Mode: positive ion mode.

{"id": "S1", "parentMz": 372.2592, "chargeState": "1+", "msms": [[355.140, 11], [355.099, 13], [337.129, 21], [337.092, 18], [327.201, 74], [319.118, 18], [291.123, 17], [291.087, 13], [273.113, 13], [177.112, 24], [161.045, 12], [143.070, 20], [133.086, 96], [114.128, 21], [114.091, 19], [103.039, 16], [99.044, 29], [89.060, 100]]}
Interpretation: Fragments: 133.086 C6H13O3+, 89.060 C4H9O2+. Composition C16H38NO8+; not identified further. Likely class: Organooxygen compounds. (p = 0.96). Retention 3.4 min.

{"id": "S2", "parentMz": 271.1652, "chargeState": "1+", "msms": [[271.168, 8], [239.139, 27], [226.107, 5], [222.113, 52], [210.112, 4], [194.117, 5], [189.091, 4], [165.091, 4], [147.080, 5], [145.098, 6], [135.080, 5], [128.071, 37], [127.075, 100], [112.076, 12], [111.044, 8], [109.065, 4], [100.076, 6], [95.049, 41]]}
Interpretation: Fragment formulas: 239.139 C12H19N2O3+, 222.113 C12H16NO3+, 128.071 C6H10NO2+, 127.075 C7H11O2+, 112.076 C6H10NO+, 95.049 C6H7O+. Ion formula probably C13H23N2O4+. (p = 0.54). Retention 3.4 min.

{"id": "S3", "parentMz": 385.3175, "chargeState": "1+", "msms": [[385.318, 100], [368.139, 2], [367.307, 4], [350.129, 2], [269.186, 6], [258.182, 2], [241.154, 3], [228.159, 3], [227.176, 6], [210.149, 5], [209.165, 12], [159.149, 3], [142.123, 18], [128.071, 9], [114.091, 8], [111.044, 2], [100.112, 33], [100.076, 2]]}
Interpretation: Assigned ions: 142.123 C8H16NO+, 100.112 C6H14N+. Ion C20H41N4O3+, likely [M+H]+ of C20H40N4O3; structure open. Likely class: Carboxylic acids and derivatives. (p = 0.97). Retention 3.4 min.
Candidates for C20H40N4O3 [M+H]+, with the chance of each: CC(=O)NCCCCCCNC(=O)CCCCC(=O)NCCCCCCN (in silico), p=19%; none of these, p=81%

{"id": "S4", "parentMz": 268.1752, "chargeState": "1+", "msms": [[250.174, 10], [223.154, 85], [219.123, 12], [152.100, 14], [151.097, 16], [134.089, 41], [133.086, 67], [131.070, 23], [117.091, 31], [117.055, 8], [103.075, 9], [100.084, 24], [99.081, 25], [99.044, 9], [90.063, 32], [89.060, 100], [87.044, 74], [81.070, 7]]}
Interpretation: Main product ions: 223.154 C10H23O5+, 89.060 C4H9O2+. Ion C11H26NO6+, likely [M+NH4]+ of C11H22O6; structure open. (p = 0.90). Retention 3.6 min.

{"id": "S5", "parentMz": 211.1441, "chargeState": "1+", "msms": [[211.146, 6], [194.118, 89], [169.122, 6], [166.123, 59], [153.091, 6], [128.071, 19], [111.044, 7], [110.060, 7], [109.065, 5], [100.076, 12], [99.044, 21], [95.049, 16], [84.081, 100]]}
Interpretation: Fragment formulas: 194.118 C11H16NO2+, 166.123 C10H16NO+, 99.044 C5H7O2+, 84.081 C5H10N+. Ion C11H19N2O2+, likely [M+H]+ of C11H18N2O2; structure open. (p = 0.72). Retention 3.8 min.

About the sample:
Source given for the study: environmental samples
Mass spectrometer: Q Exactive
Sample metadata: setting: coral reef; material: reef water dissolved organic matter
Data set: Moorea2021 Diel PearlJam Recharge
MassIVE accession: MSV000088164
